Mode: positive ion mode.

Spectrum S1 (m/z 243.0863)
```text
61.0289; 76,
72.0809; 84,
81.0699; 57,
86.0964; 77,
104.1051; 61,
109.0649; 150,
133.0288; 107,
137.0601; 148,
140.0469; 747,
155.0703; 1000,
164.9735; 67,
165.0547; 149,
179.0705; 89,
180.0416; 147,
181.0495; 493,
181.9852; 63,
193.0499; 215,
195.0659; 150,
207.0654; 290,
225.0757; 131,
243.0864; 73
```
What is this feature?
Ion C11H15O6+, likely [M+H]+ of C11H14O6; structure open. Likely class: Organooxygen compounds. Elutes at 1.2 min.
Assigned peaks: 243.0864 C11H15O6+ precursor; 225.0757 C11H13O5+; 207.0654 C11H11O4+; 195.0659 C10H11O4+; 193.0499 C10H9O4+; 181.0495 C9H9O4+; 180.0416 C9H8O4+•; 179.0705 C10H11O3+; 165.0547 C9H9O3+; 155.0703 C8H11O3+; 140.0469 C7H8O3+•; 137.0601 C8H9O2+; 133.0288 C8H5O2+; 109.0649 C7H9O+; 81.0699 C6H9+; 61.0289 C2H5O2+
Structure candidates for C11H14O6 [M+H]+, most likely first: 2,3-dihydroxy-1-(4-hydroxy-3,5-dimethoxyphenyl)propan-1-one, COc1cc(C(=O)C(O)CO)cc(OC)c1O: 0.48; methyl 2-hydroxy-2-(4-hydroxy-3,5-dimethoxyphenyl)acetate, COC(=O)C(O)c1cc(OC)c(O)c(OC)c1: 0.04; other: 0.48

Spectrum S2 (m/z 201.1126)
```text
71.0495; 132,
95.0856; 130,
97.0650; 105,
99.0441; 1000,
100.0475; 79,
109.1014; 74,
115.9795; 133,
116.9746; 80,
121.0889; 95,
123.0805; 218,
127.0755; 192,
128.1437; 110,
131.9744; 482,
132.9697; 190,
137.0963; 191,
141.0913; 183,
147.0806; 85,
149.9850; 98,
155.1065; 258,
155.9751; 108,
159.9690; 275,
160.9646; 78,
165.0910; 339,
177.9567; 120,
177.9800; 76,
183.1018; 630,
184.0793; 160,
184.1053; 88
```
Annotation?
Composition C10H17O4+; not identified further. Another ion of the same compound would help confirm this. Elutes at 1.6 min.
Assigned peaks: 183.1018 C10H15O3+; 165.0910 C10H13O2+; 155.1065 C9H15O2+; 147.0806 C10H11O+; 141.0913 C8H13O2+; 137.0963 C9H13O+; 127.0755 C7H11O2+; 123.0805 C8H11O+; 109.1014 C8H13+; 99.0441 C5H7O2+; 97.0650 C6H9O+; 95.0856 C7H11+; 71.0495 C4H7O+

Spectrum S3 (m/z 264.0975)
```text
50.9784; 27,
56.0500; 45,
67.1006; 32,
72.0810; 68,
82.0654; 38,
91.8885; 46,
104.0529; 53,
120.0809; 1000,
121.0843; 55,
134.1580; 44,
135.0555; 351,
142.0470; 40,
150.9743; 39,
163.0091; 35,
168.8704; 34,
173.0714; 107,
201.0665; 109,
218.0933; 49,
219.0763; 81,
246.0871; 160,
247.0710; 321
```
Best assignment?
Ion C12H14N3O4+, likely [M+H]+ of C12H13N3O4; structure open. Elutes at 1.7 min.
Assigned peaks: 247.0710 C12H11N2O4+; 246.0871 C12H12N3O3+; 219.0763 C11H11N2O3+; 218.0933 C11H12N3O2+; 201.0665 C11H9N2O2+; 173.0714 C10H9N2O+; 135.0555 C7H7N2O+; 120.0809 C8H10N+; 72.0810 C4H10N+; 56.0500 C3H6N+
Structure candidates for C12H13N3O4 [M+H]+, most likely first: 5-amino-5-oxo-2-(2-oxo-3H-benzimidazol-1-yl)pentanoic acid, NC(=O)CCC(C(=O)O)n1c(=O)[nH]c2ccccc21: 0.37; NC(CCC(=O)Nc1ccc2ncoc2c1)C(=O)O (in silico): 0.08; other: 0.55

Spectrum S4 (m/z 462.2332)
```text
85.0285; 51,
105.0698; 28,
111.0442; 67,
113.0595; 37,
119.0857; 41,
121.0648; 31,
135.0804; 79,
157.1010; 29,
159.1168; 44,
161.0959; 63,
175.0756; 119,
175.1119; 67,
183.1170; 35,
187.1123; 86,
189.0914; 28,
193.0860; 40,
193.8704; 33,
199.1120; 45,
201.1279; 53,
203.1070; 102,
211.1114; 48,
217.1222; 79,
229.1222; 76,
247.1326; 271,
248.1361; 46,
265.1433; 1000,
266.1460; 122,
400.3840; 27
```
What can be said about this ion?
Ion C21H36NO10+, likely [M+NH4]+ of C21H32O10; structure open. Likely class: Prenol lipids. Elutes at 1.8 min.
Assigned peaks: 265.1433 C15H21O4+; 247.1326 C15H19O3+; 229.1222 C15H17O2+; 217.1222 C14H17O2+; 211.1114 C15H15O+; 203.1070 C13H15O2+; 201.1279 C14H17O+; 199.1120 C14H15O+; 187.1123 C13H15O+; 175.1119 C12H15O+; 175.0756 C11H11O2+; 161.0959 C11H13O+; 159.1168 C12H15+; 135.0804 C9H11O+; 119.0857 C9H11+; 111.0442 C6H7O2+; 85.0285 C4H5O2+
Structure candidates for C21H32O10 [M+NH4]+, most likely first: dihydrophaseic acid 4-O-glucoside, CC(C=CC1(O)C2(C)COC1(C)CC(OC1OC(CO)C(O)C(O)C1O)C2)=CC(=O)O: 0.42; CC1C2(OC3OC(CO)C(O)C(O)C3O)CC34CC(=O)OC3(CC(O)C4C)C1(C)CO2: 0.11; other: 0.47

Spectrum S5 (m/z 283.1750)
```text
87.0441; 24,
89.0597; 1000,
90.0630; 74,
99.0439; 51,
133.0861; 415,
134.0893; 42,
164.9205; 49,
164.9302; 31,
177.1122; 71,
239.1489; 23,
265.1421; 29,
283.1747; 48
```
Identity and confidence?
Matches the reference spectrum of Hexaethylene glycol. Formula C12H26O7, ion [M+H]+, structure OCCOCCOCCOCCOCCOCCO. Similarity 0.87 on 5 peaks. Elutes at 1.8 min.
Assigned peaks: 283.1747 C12H27O7+ precursor; 239.1489 C10H23O6+; 177.1122 C8H17O4+; 133.0861 C6H13O3+; 89.0597 C4H9O2+; 87.0441 C4H7O2+

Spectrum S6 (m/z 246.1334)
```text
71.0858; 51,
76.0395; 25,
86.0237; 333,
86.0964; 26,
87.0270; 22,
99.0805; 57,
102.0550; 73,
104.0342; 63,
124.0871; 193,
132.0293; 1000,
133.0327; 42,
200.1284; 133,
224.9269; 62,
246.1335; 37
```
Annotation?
Ion C11H20NO5+, likely [M+H]+ of C11H19NO5; structure open. Likely class: Carboxylic acids and derivatives. Elutes at 1.9 min.
Assigned peaks: 246.1335 C11H20NO5+ precursor; 200.1284 C10H18NO3+; 132.0293 C4H6NO4+; 104.0342 C3H6NO3+; 102.0550 C4H8NO2+; 99.0805 C6H11O+; 86.0237 C3H4NO2+; 71.0858 C5H11+
Structure candidates for C11H19NO5 [M+H]+, most likely first: CCCCCC(=O)CC(NCC(=O)O)C(=O)O (in silico): 0.21; other: 0.79

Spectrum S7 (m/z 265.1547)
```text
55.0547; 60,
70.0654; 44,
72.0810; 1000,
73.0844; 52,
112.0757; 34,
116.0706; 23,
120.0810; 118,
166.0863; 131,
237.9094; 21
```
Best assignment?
Putatively Valylphenylalanine (C14H20N2O3, [M+H]+): CC(C)C(N)C(O)=NC(Cc1ccccc1)C(=O)O. Class: Organic acids and derivatives > Carboxylic acids and derivatives. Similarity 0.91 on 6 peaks. Elutes at 2.0 min.
Assigned peaks: 166.0863 C9H12NO2+; 120.0810 C8H10N+ phenylalanine immonium; 116.0706 C5H10NO2+; 72.0810 C4H10N+; 70.0654 C4H8N+; 55.0547 C4H7+

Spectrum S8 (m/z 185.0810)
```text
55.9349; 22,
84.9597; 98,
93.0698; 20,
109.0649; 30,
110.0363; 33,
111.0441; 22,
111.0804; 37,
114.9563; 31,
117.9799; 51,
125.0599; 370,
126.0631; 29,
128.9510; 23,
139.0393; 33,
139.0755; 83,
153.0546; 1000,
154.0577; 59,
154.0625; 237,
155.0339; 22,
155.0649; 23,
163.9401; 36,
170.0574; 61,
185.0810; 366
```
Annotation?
Composition C9H13O4+; not identified further. Elutes at 2.0 min.
Assigned peaks: 185.0810 C9H13O4+ precursor; 154.0625 C8H10O3+•; 153.0546 C8H9O3+; 139.0755 C8H11O2+; 125.0599 C7H9O2+

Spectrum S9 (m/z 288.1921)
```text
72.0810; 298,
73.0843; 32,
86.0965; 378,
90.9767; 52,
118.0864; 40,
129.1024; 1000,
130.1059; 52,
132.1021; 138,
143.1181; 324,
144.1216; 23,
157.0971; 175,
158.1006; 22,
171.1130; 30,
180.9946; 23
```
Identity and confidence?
Ion C13H26N3O4+, likely [M+H]+ of C13H25N3O4; structure open. Elutes at 2.1 min.
Assigned peaks: 157.0971 C7H13N2O2+; 143.1181 C7H15N2O+; 132.1021 C6H14NO2+; 129.1024 C6H13N2O+; 118.0864 C5H12NO2+; 86.0965 C5H12N+; 72.0810 C4H10N+
Structure candidates for C13H25N3O4 [M+H]+, most likely first: Gly-Val-Leu, CC(C)CC(NC(=O)C(NC(=O)CN)C(C)C)C(=O)O: 0.32; Gly-Val-Ile, CCC(C)C(NC(=O)C(NC(=O)CN)C(C)C)C(=O)O: 0.07; other: 0.61

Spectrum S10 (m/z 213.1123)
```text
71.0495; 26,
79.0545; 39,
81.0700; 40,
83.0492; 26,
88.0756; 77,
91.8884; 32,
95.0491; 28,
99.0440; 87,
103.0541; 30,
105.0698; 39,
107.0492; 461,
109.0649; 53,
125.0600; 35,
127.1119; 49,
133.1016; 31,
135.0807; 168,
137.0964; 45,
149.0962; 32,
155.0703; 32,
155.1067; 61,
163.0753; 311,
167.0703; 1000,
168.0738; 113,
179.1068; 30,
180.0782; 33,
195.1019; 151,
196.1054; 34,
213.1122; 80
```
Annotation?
Composition C11H17O4+; not identified further. Likely class: Phenols. Elutes at 2.2 min.
Assigned peaks: 213.1122 C11H17O4+ precursor; 195.1019 C11H15O3+; 167.0703 C9H11O3+; 163.0753 C10H11O2+; 155.1067 C9H15O2+; 137.0964 C9H13O+; 135.0807 C9H11O+; 127.1119 C8H15O+; 109.0649 C7H9O+; 107.0492 C7H7O+; 99.0440 C5H7O2+

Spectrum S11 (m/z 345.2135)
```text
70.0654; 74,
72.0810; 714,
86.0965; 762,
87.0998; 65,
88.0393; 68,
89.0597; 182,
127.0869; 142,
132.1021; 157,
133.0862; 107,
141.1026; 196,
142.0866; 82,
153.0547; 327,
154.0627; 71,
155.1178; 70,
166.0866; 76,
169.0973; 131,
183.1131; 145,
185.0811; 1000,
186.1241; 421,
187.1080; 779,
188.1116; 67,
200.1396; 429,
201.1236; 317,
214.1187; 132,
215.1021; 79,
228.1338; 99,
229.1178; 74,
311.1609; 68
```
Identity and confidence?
Ion C15H29N4O5+, likely [M+H]+ of C15H28N4O5; structure open. Elutes at 2.2 min.
Assigned peaks: 229.1178 C10H17N2O4+; 228.1338 C10H18N3O3+; 215.1021 C9H15N2O4+; 214.1187 C9H16N3O3+; 201.1236 C9H17N2O3+; 200.1396 C9H18N3O2+; 187.1080 C8H15N2O3+; 186.1241 C8H16N3O2+; 185.0811 C9H13O4+; 183.1131 C9H15N2O2+; 169.0973 C8H13N2O2+; 166.0866 C9H12NO2+; 155.1178 C8H15N2O+; 153.0547 C8H9O3+; 142.0866 C7H12NO2+; 141.1026 C7H13N2O+; 133.0862 C6H13O3+; 132.1021 C6H14NO2+; 127.0869 C6H11N2O+; 89.0597 C4H9O2+; 88.0393 C3H6NO2+; 86.0965 C5H12N+; 72.0810 C4H10N+; 70.0654 C4H8N+

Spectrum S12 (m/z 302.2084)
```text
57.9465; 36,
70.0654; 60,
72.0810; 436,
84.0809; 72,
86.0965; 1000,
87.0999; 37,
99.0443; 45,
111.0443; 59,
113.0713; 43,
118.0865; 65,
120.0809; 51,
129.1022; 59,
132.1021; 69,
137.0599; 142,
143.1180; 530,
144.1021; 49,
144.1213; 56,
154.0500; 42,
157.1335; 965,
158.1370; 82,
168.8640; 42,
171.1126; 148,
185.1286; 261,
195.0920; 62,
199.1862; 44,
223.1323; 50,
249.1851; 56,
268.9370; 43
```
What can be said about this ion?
Ion C14H28N3O4+, likely [M+H]+ of C14H27N3O4; structure open. Elutes at 2.2 min.
Assigned peaks: 223.1323 C13H19O3+; 185.1286 C9H17N2O2+; 171.1126 C8H15N2O2+; 157.1335 C8H17N2O+; 154.0500 C7H8NO3+; 144.1021 C7H14NO2+; 143.1180 C7H15N2O+; 137.0599 C8H9O2+; 132.1021 C6H14NO2+; 129.1022 C6H13N2O+; 120.0809 C8H10N+; 118.0865 C5H12NO2+; 113.0713 C5H9N2O+; 111.0443 C6H7O2+; 99.0443 C5H7O2+; 86.0965 C5H12N+; 84.0809 C5H10N+; 72.0810 C4H10N+; 70.0654 C4H8N+

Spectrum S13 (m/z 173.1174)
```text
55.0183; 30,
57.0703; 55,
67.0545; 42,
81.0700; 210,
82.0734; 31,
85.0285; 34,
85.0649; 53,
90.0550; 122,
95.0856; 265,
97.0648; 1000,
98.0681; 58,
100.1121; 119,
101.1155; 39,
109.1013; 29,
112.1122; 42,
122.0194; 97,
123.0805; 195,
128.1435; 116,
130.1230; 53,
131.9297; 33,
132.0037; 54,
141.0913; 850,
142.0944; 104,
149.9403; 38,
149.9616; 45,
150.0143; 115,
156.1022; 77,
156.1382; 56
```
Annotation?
Ion C9H17O3+, likely [M+H]+ of C9H16O3; structure open. Elutes at 2.2 min.
Assigned peaks: 141.0913 C8H13O2+; 123.0805 C8H11O+; 97.0648 C6H9O+; 95.0856 C7H11+; 85.0649 C5H9O+; 81.0700 C6H9+; 67.0545 C5H7+; 57.0703 C4H9+
Structure candidates for C9H16O3 [M+H]+, most likely first: methyl 3-(oxan-3-yl)propanoate, COC(=O)CCC1CCCOC1: 0.11; other: 0.89

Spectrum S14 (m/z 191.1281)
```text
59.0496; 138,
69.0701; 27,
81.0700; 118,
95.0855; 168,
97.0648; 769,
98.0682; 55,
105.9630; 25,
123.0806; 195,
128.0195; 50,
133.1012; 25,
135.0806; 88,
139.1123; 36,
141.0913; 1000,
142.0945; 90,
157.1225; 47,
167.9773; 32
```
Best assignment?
Ion C9H19O4+, likely [M+H]+ of C9H18O4; structure open. Elutes at 2.2 min.
Assigned peaks: 141.0913 C8H13O2+; 123.0806 C8H11O+; 97.0648 C6H9O+; 95.0855 C7H11+; 81.0700 C6H9+; 59.0496 C3H7O+
Structure candidates for C9H18O4 [M+H]+, most likely first: 2-(methoxymethyl)-4,6-dimethyloxane-3,5-diol, COCC1OC(C)C(O)C(C)C1O: 0.04; methyl (6S)-6,8-dihydroxyoctanoate, COC(=O)CCCCC(O)CCO: 0.04; 2-(methoxymethyl)-5,6-dimethyloxane-3,4-diol, COCC1OC(C)C(C)C(O)C1O: 0.04; other: 0.88

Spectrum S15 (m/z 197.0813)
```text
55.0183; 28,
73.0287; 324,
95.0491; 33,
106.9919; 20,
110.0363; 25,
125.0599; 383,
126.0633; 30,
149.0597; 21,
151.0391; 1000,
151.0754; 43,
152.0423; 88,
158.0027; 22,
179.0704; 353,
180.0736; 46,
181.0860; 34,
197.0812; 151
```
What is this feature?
Ion C10H13O4+, likely [M+H]+ of C10H12O4; structure open. Likely class: Organooxygen compounds. Elutes at 2.2 min.
Assigned peaks: 197.0812 C10H13O4+ precursor; 179.0704 C10H11O3+; 151.0754 C9H11O2+; 151.0391 C8H7O3+; 125.0599 C7H9O2+; 73.0287 C3H5O2+
Structure candidates for C10H12O4 [M+H]+, most likely first: beta-Hydroxypropiovanillone, COc1cc(C(=O)CCO)ccc1O: 0.12; other: 0.88

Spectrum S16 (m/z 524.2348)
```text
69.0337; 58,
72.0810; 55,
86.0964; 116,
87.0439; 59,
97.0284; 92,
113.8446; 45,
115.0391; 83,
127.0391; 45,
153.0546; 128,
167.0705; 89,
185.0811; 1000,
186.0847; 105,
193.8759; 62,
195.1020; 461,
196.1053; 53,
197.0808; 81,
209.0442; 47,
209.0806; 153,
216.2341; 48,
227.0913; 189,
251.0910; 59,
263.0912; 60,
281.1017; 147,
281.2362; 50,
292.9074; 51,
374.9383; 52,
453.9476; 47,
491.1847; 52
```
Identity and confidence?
Ion C22H38NO13+, likely [M+NH4]+ of C22H34O13; structure open. Likely class: Organooxygen compounds. Elutes at 2.2 min.
Assigned peaks: 281.1017 C14H17O6+; 263.0912 C14H15O5+; 251.0910 C13H15O5+; 227.0913 C11H15O5+; 209.0806 C11H13O4+; 209.0442 C10H9O5+; 197.0808 C10H13O4+; 195.1020 C11H15O3+; 185.0811 C9H13O4+; 167.0705 C9H11O3+; 153.0546 C8H9O3+; 127.0391 C6H7O3+; 115.0391 C5H7O3+; 97.0284 C5H5O2+; 87.0439 C4H7O2+; 69.0337 C4H5O+

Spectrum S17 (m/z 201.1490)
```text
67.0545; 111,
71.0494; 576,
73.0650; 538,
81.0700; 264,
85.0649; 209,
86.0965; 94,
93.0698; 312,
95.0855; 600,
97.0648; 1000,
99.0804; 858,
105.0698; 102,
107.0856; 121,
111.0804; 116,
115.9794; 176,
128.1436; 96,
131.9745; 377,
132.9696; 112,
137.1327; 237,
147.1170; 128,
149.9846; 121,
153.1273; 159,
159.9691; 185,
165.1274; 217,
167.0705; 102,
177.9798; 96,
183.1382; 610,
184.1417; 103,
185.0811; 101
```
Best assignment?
Ion C11H21O3+, likely [M+H]+ of C11H20O3; structure open. Elutes at 2.3 min.
Assigned peaks: 183.1382 C11H19O2+; 165.1274 C11H17O+; 153.1273 C10H17O+; 147.1170 C11H15+; 137.1327 C10H17+; 111.0804 C7H11O+; 107.0856 C8H11+; 105.0698 C8H9+; 99.0804 C6H11O+; 97.0648 C6H9O+; 95.0855 C7H11+; 93.0698 C7H9+; 85.0649 C5H9O+; 81.0700 C6H9+; 73.0650 C4H9O+; 71.0494 C4H7O+; 67.0545 C5H7+

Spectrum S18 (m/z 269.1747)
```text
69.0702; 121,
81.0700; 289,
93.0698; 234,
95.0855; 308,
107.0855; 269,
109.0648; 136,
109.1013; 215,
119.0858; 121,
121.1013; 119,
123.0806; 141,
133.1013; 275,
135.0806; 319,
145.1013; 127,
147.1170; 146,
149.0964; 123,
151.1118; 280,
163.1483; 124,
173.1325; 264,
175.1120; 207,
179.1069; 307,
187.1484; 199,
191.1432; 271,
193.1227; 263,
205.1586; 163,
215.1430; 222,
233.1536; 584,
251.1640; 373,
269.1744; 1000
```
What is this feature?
Level 3: related to the [M+H-H2O]+ ion of Dihydroartemisinin, CC1CCC2C(C)C(O)OC3OC4(C)CCC1C32OO4, with +H2 (+2.0157 Da). That gives C15H25O4+. Treat the relationship as a lead only. Elutes at 2.3 min.
Assigned peaks: 269.1744 C15H25O4+ precursor; 251.1640 C15H23O3+; 233.1536 C15H21O2+; 215.1430 C15H19O+; 205.1586 C14H21O+; 193.1227 C12H17O2+; 191.1432 C13H19O+; 187.1484 C14H19+; 175.1120 C12H15O+; 173.1325 C13H17+; 163.1483 C12H19+; 151.1118 C10H15O+; 149.0964 C10H13O+; 147.1170 C11H15+; 145.1013 C11H13+; 135.0806 C9H11O+; 133.1013 C10H13+; 123.0806 C8H11O+; 121.1013 C9H13+; 119.0858 C9H11+; 109.1013 C8H13+; 109.0648 C7H9O+; 107.0855 C8H11+; 95.0855 C7H11+; 93.0698 C7H9+; 81.0700 C6H9+; 69.0702 C5H9+

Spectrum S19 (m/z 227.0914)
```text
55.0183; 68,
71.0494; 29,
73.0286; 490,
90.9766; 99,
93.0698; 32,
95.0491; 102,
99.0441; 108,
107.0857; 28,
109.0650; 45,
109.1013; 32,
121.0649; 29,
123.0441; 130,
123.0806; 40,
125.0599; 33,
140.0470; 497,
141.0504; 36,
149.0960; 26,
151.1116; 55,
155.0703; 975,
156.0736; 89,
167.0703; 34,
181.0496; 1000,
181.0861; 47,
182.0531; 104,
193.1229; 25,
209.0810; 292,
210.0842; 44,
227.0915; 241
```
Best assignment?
Ion C11H15O5+, likely [M+H]+ of C11H14O5; structure open. Likely class: Organooxygen compounds. Elutes at 2.3 min.
Assigned peaks: 227.0915 C11H15O5+ precursor; 209.0810 C11H13O4+; 181.0861 C10H13O3+; 181.0496 C9H9O4+; 155.0703 C8H11O3+; 140.0470 C7H8O3+•; 123.0441 C7H7O2+; 109.0650 C7H9O+; 99.0441 C5H7O2+; 95.0491 C6H7O+; 73.0286 C3H5O2+; 55.0183 C3H3O+
Structure candidates for C11H14O5 [M+H]+, most likely first: COc1cc(C(=O)CCO)cc(OC)c1O: 0.44; COc1cc(C(=O)CCO)cc(CO)c1O: 0.03; other: 0.53

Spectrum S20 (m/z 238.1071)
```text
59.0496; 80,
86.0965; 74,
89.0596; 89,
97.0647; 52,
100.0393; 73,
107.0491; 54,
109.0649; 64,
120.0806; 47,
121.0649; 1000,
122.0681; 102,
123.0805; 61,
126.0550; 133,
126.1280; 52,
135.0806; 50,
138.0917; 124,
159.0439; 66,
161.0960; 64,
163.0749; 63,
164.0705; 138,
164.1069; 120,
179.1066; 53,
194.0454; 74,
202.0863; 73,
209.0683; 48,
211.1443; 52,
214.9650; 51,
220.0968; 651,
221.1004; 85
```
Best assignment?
Ion C12H16NO4+, likely [M+H]+ of C12H15NO4; structure open. Likely class: Phenols. Elutes at 2.4 min.
Assigned peaks: 220.0968 C12H14NO3+; 202.0863 C12H12NO2+; 194.0454 C9H8NO4+; 179.1066 C11H15O2+; 164.1069 C10H14NO+; 164.0705 C9H10NO2+; 163.0749 C10H11O2+; 161.0960 C11H13O+; 159.0439 C10H7O2+; 138.0917 C8H12NO+; 135.0806 C9H11O+; 126.0550 C6H8NO2+; 123.0805 C8H11O+; 121.0649 C8H9O+; 120.0806 C8H10N+; 109.0649 C7H9O+; 107.0491 C7H7O+; 100.0393 C4H6NO2+; 97.0647 C6H9O+; 89.0596 C4H9O2+; 86.0965 C5H12N+; 59.0496 C3H7O+
Structure candidates for C12H15NO4 [M+H]+, most likely first: 4-[2-(4-hydroxyphenyl)ethylamino]-4-oxobutanoic acid, O=C(O)CCC(=O)NCCc1ccc(O)cc1: 0.45; CC(C(=O)O)C(=O)NCCc1ccc(O)cc1: 0.04; other: 0.51

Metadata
Sample origin: Homo sapiens
Mass spectrometer: Q Exactive
Study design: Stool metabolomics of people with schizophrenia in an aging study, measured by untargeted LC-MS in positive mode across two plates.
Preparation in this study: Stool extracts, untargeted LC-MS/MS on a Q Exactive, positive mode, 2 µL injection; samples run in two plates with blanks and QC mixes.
Clinical group: schizophrenia
Material: stool
Method: positive mode, Q Exactive
Title: Schizophrenia and aging study
Tags: Metabolomics, Stool, LC/MS
Repository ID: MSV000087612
